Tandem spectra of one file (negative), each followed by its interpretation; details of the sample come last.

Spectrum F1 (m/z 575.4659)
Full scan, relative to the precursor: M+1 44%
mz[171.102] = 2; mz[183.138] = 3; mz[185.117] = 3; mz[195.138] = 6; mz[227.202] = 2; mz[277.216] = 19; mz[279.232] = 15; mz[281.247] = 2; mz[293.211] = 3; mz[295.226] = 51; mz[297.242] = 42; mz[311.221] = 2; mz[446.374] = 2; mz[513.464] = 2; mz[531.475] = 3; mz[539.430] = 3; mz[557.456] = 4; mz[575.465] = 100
Composition C36H63O5-; not identified further. Retention 3.1 min. Energy setting: 35.

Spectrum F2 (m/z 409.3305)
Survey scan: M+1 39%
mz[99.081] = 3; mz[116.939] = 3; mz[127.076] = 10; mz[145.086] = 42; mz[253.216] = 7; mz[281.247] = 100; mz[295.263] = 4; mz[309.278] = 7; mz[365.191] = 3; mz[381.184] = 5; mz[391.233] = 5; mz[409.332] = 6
Likely formula C25H46O4 ([M-H]-, ion C25H45O4-). Retention 2.9 min. Energy setting: 35.

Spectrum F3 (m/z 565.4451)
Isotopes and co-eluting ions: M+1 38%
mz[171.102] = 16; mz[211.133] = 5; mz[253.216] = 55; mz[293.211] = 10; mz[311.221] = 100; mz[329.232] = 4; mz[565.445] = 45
Composition C34H61O6-; not identified further. Retention 3.0 min. Energy setting: 35.

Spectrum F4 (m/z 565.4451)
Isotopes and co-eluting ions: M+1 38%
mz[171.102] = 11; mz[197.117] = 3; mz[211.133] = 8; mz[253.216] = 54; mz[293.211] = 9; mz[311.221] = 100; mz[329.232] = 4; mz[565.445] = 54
Composition C34H61O6-; not identified further. Retention 3.1 min. Energy setting: 35.

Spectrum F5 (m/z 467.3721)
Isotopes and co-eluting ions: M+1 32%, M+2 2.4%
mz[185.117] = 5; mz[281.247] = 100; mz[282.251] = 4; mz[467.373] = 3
Likely formula C28H52O5 ([M-H]-, ion C28H51O5-). Retention 2.9 min. Energy setting: 35.
Possible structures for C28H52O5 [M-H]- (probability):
CCCCCCCCC=CCCCCCCCC(=O)OC(CCCCCCCO)CC(=O)O (in silico): 0.05
CCCCCCCCC=CCCCCCCCC(=O)OC(CCCCCC(C)O)CC(=O)O (in silico): 0.03
something else: 0.92

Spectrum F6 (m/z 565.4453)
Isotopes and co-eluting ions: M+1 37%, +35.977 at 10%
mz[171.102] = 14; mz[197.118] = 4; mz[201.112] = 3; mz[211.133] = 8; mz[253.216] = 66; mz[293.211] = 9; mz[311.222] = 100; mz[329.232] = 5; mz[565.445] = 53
Composition C34H61O6-; not identified further. Class: Fatty Acyls. Retention 3.1 min. Energy setting: 35.

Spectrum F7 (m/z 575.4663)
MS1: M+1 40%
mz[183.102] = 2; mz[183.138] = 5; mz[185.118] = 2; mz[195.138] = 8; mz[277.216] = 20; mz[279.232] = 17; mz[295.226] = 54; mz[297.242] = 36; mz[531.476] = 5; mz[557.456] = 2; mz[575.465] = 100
Composition C36H63O5-; not identified further. Retention 3.2 min. Energy setting: 35.

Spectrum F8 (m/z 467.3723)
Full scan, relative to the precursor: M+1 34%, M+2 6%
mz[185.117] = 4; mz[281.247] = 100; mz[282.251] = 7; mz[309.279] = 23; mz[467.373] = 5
Likely formula C28H52O5 ([M-H]-, ion C28H51O5-). Retention 3.0 min. Energy setting: 35.
Possible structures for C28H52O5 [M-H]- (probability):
CCCCCCCCC=CCCCCCCCC(=O)OC(CCCCCCCO)CC(=O)O (in silico): 0.05
CCCCCCCCC=CCCCCCCCC(=O)OC(CCCCCC(C)O)CC(=O)O (in silico): 0.03
something else: 0.92

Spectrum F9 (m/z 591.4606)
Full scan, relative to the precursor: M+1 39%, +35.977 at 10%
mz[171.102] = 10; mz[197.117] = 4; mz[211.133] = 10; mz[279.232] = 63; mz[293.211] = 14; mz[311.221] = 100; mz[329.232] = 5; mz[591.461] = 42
Composition C36H63O6-; not identified further. Retention 3.0 min. Energy setting: 35.

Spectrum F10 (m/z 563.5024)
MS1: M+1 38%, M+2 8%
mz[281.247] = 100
Composition C36H67O4-; not identified further. Retention 3.0 min. Energy setting: 35.

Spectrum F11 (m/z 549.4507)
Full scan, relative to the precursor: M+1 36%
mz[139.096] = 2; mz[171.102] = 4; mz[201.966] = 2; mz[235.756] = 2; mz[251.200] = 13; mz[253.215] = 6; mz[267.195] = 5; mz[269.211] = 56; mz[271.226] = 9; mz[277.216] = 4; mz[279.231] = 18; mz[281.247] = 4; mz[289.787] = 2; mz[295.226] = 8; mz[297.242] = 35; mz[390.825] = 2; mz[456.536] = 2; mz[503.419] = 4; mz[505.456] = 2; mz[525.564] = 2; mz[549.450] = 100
Composition C34H61O5-; not identified further. Retention 3.1 min. Energy setting: 35.

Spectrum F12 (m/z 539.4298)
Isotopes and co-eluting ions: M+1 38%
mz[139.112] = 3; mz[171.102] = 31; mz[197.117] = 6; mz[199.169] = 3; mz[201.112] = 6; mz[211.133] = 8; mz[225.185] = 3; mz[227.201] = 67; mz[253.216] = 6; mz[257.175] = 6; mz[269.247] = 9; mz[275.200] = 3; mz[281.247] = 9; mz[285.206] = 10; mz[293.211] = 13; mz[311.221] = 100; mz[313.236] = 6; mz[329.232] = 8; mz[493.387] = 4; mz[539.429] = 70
Composition C32H59O6-; not identified further. Class: Fatty Acyls. Retention 3.1 min. Energy setting: 35.

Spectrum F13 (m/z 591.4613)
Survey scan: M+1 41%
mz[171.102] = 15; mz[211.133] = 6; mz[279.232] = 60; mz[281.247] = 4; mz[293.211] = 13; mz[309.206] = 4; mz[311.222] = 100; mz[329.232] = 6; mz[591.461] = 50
Composition C36H63O6-; not identified further. Class: Fatty Acyls. Retention 3.2 min. Energy setting: 35.

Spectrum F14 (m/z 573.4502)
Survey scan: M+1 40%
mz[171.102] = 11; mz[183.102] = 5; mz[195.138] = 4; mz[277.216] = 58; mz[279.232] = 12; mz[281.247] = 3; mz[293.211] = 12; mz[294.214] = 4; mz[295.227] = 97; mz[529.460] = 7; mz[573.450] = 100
Composition C36H61O5-; not identified further. Retention 3.1 min. Energy setting: 35.

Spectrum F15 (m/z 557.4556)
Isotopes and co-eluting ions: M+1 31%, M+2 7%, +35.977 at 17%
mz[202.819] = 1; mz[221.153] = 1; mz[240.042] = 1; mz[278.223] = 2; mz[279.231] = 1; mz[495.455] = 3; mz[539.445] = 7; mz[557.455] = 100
Composition C36H61O4-; not identified further. Retention 3.2 min. Energy setting: 35.

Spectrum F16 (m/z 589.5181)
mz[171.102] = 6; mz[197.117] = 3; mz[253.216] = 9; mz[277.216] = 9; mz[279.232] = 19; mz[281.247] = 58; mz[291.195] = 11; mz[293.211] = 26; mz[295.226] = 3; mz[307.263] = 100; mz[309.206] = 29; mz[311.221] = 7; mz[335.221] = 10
Composition C38H69O4-; not identified further. Retention 3.0 min. Energy setting: 35.

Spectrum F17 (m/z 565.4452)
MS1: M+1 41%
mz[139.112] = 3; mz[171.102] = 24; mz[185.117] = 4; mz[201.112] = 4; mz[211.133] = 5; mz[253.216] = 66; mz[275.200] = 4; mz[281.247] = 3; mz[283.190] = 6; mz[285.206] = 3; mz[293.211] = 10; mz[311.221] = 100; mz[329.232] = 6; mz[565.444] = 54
Composition C34H61O6-; not identified further. Class: Fatty Acyls. Retention 3.2 min. Energy setting: 35.

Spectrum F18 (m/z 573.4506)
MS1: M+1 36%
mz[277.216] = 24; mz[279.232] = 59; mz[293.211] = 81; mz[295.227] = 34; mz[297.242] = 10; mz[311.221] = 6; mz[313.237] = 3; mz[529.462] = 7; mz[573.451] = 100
Composition C36H61O5-; not identified further. Retention 3.2 min. Energy setting: 35.

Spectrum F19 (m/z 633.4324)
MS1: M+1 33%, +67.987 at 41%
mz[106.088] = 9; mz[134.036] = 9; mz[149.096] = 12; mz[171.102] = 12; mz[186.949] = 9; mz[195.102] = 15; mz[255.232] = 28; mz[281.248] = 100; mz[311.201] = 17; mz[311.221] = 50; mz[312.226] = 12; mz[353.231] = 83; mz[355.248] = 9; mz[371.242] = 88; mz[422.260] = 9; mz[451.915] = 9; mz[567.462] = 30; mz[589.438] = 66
Composition C35H62NaO8-; not identified further. Another ion of the same compound would help confirm this. Retention 3.1 min. Energy setting: 35.

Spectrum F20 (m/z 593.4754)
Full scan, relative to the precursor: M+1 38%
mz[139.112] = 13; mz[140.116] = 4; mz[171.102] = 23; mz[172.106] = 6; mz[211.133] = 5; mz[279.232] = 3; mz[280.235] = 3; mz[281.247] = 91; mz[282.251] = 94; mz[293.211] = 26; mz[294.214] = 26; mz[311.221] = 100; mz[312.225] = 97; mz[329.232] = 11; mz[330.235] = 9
Likely formula C36H66O6 ([M-H]-, ion C36H65O6-). Retention 3.2 min. Energy setting: 35.

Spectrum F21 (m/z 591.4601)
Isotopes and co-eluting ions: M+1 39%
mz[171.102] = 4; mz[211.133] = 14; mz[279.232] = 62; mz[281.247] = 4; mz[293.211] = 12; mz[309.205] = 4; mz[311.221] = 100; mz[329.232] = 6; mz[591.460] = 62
Composition C36H63O6-; not identified further. Retention 3.0 min. Energy setting: 35.

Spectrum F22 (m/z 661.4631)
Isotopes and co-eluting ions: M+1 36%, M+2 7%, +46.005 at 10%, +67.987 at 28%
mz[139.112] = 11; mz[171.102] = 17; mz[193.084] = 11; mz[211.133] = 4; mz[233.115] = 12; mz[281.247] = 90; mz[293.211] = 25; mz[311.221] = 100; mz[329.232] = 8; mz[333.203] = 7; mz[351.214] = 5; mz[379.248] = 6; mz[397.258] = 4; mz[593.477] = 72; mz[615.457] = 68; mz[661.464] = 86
Composition C37H66NaO8-; not identified further. Another ion of the same compound would help confirm this. Retention 3.2 min. Energy setting: 35.

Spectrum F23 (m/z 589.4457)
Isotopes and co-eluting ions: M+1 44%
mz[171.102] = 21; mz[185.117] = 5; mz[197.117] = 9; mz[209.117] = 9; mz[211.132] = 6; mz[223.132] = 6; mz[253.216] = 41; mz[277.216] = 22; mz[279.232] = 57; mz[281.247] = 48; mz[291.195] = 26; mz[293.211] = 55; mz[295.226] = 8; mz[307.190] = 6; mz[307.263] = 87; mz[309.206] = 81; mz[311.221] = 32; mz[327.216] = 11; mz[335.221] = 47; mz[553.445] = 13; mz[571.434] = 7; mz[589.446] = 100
Likely formula C36H62O6 ([M-H]-, ion C36H61O6-). Retention 3.0 min. Energy setting: 35.

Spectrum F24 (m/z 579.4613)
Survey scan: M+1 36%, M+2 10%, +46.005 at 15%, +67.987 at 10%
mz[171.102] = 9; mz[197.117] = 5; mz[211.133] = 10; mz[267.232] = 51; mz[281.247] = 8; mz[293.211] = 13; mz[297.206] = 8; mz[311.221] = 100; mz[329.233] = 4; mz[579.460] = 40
Composition C35H63O6-; not identified further. Retention 3.2 min. Energy setting: 35.

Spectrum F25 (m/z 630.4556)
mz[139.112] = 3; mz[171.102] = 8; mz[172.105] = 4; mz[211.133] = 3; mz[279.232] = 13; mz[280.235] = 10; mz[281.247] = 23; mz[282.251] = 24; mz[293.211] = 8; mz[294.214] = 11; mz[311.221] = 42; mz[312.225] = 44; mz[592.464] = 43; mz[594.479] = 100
No annotation. Retention 3.1 min. Energy setting: 35.

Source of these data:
Source: Homo sapiens
Mass spectrometer: Obitrap ID-X Tribrid
Decomposition stage: Skeletonised
Time: 872 days post-mortem
Method: HILIC, negative ESI, metabolomics
Clinical group: deceased body donor
Material: tibial bone
Study: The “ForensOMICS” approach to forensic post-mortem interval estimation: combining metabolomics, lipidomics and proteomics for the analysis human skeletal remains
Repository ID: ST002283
